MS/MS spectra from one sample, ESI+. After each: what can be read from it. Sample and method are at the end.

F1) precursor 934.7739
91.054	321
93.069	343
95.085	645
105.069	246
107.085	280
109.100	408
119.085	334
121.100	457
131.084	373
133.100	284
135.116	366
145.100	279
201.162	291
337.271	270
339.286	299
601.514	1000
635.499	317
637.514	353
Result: Fragments: 601.514 C39H69O4+, 121.100 C9H13+, 95.085 C7H11+. triacylglycerol; TG 57:8; C60H100O6; [M+NH4]+. tR 4138 s.

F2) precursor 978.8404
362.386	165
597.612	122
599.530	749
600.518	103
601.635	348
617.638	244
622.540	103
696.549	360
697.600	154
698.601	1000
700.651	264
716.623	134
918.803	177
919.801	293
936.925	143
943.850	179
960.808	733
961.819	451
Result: Fragment formulas: 961.819 C63H109O6+, 698.601 C45H80NO4+, 696.549 C44H74NO5+. Composition C63H112NO6+; not identified further. Likely class: Glycerolipids. tR 4139 s.

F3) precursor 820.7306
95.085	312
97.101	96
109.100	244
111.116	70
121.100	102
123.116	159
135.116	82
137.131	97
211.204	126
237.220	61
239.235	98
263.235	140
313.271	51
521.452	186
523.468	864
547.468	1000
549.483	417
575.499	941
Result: Fragments: 575.499 C37H67O4+, 549.483 C35H65O4+, 547.468 C35H63O4+, 523.468 C33H63O4+, 109.100 C8H13+, 95.085 C7H11+. Lipid: TG 48:2 (C51H94O6, [M+NH4]+). tR 4152 s.

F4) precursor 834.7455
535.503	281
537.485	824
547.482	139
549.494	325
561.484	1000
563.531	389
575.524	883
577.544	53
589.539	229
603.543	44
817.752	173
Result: Fragments: 561.484 C36H65O4+, 537.485 C34H65O4+, 535.503 C35H67O3+. Composition C52H100NO6+; not identified further. tR 4177 s.

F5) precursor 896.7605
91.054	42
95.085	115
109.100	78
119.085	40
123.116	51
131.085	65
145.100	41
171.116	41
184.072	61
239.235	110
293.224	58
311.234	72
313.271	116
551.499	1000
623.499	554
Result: Peaks explained: 623.499 C41H67O4+, 551.499 C35H67O4+, 313.271 C19H37O3+. [M+NH4]+ of TG 54:6, C57H98O6 (rule-based lipid annotation). tR 4184 s.

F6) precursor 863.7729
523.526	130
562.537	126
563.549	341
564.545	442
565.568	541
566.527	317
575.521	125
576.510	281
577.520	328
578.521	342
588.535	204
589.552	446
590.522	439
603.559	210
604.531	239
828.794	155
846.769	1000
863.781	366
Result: Composition C53H103N2O6+; not identified further. This ion alone may not settle the call. tR 4190 s.

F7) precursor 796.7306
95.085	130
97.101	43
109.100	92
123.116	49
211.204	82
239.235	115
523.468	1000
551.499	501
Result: Fragments: 551.499 C35H67O4+, 523.468 C33H63O4+. [M+NH4]+ of TG 46:0, C49H94O6 (rule-based lipid annotation). tR 4194 s.

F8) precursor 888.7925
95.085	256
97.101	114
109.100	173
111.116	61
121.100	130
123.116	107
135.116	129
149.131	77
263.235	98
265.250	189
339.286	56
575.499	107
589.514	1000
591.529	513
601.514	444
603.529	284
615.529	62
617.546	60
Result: Assigned ions: 603.529 C39H71O4+, 601.514 C39H69O4+, 591.529 C38H71O4+, 589.514 C38H69O4+. Level 3: TG 53:3 | C56H102O6 | [M+NH4]+. tR 4223 s.

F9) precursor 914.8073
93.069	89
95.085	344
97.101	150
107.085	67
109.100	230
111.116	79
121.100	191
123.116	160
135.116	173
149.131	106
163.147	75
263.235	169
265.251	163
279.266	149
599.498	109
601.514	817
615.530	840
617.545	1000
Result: Fragment formulas: 617.545 C40H73O4+, 615.530 C40H71O4+, 601.514 C39H69O4+, 121.100 C9H13+, 109.100 C8H13+, 95.085 C7H11+. [M+NH4]+ of TG 55:4, C58H104O6 (rule-based lipid annotation). tR 4230 s.

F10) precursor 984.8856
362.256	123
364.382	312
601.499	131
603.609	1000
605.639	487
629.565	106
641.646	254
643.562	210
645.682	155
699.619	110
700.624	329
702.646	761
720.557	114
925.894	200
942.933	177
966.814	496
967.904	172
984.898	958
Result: Peaks explained: 643.562 C42H75O4+, 629.565 C38H77O6+. triacylglycerol; TG 60:4; C63H114O6; [M+NH4]+. tR 4256 s.

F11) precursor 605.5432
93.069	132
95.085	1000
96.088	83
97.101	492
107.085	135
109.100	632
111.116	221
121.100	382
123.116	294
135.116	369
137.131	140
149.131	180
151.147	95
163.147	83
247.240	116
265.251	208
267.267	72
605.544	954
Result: Assigned ions: 109.100 C8H13+, 95.085 C7H11+. Composition C39H73O4+; not identified further. Likely class: Glycerolipids. tR 4258 s.

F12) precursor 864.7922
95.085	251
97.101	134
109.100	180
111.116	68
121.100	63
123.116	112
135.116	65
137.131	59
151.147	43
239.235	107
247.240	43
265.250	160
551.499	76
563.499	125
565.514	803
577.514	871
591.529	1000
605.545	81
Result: Fragments: 591.529 C38H71O4+, 577.514 C37H69O4+, 565.514 C36H69O4+, 265.250 C18H33O+, 109.100 C8H13+, 95.085 C7H11+. Lipid: TG 51:1 (C54H102O6, [M+NH4]+). tR 4261 s.

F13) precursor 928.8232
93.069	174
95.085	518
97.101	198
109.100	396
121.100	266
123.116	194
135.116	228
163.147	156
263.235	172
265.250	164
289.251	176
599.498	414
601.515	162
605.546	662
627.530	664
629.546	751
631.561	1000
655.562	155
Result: Fragments: 631.561 C41H75O4+, 629.546 C41H73O4+. [M+NH4]+ of TG 56:4, C59H106O6 (rule-based lipid annotation). tR 4270 s.

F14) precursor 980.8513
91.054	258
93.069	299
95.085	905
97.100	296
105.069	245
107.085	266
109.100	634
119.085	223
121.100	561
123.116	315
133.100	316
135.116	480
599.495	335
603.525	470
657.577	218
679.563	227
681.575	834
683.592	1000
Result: [M+NH4]+ of TG 60:6, C63H110O6 (rule-based lipid annotation). tR 4274 s.

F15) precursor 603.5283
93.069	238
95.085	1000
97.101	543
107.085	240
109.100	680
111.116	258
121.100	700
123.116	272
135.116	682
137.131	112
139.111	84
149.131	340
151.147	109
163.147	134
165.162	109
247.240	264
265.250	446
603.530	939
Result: Main product ions: 121.100 C9H13+, 95.085 C7H11+. C39H71O4+; most likely C39H72O5 as [M+H-H2O]+. No structure assigned. Likely class: Glycerolipids. tR 4289 s.

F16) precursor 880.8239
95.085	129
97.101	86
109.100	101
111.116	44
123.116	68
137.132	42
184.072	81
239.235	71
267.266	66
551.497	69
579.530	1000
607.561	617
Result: Fragment formulas: 607.561 C39H75O4+, 579.530 C37H71O4+, 109.100 C8H13+, 95.085 C7H11+. [M+NH4]+ of TG 52:0, C55H106O6 (rule-based lipid annotation). tR 4337 s.

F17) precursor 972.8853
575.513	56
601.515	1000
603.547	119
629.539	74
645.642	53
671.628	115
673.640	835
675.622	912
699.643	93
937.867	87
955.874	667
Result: Fragments: 675.622 C44H83O4+, 601.515 C39H69O4+. Tentative composition C62H118NO6+. tR 4356 s.

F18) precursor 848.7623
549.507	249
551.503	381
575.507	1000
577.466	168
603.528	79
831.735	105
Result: Peaks explained: 831.735 C53H99O6+, 603.528 C39H71O4+. Composition C53H102NO6+; not identified further. Likely class: Glycerolipids. tR 4396 s.

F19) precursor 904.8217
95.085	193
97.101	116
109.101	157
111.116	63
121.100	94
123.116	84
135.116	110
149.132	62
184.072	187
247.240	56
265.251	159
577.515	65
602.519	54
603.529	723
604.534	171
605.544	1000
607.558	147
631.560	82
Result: Fragment formulas: 605.544 C39H73O4+, 603.529 C39H71O4+, 265.251 C18H33O+, 109.101 C8H13+, 97.101 C7H13+, 95.085 C7H11+. triacylglycerol; TG 54:2; C57H106O6; [M+NH4]+. tR 4455 s.

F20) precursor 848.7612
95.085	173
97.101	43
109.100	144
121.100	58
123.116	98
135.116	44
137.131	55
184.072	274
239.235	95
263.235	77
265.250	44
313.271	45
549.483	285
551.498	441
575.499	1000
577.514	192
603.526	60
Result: Fragments: 577.514 C37H69O4+, 575.499 C37H67O4+, 551.498 C35H67O4+, 549.483 C35H65O4+. triacylglycerol; TG 50:2; C53H98O6; [M+NH4]+. Sum composition; the individual chains are not resolved. tR 4524 s.

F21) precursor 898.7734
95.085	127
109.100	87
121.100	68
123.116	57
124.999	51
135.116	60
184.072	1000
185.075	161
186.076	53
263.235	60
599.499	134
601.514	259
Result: Fragments: 601.514 C39H69O4+, 599.499 C39H67O4+, 95.085 C7H11+. Lipid: TG 54:5 (C57H100O6, [M+NH4]+). Only the total of carbons and double bonds is known. tR 4603 s.

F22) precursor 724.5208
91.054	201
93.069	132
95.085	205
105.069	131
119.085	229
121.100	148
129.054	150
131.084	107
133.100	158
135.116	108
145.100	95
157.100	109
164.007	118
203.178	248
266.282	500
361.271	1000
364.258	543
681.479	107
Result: Assigned ions: 364.258 C18H39NO4P+, 361.271 C23H37O3+, 266.282 C18H36N+, 203.178 C15H23+, 119.085 C9H11+, 95.085 C7H11+. Composition C41H75NO7P+; not identified further. Likely class: Glycerophospholipids. tR 4847 s.

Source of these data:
Source: Mus musculus
Strain: C57BL/6J
Material: lung
Method: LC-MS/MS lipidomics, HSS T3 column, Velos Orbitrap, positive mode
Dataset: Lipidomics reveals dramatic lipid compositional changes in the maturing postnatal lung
Tags: lipidomics, metabolomics, lung, development, proteomics
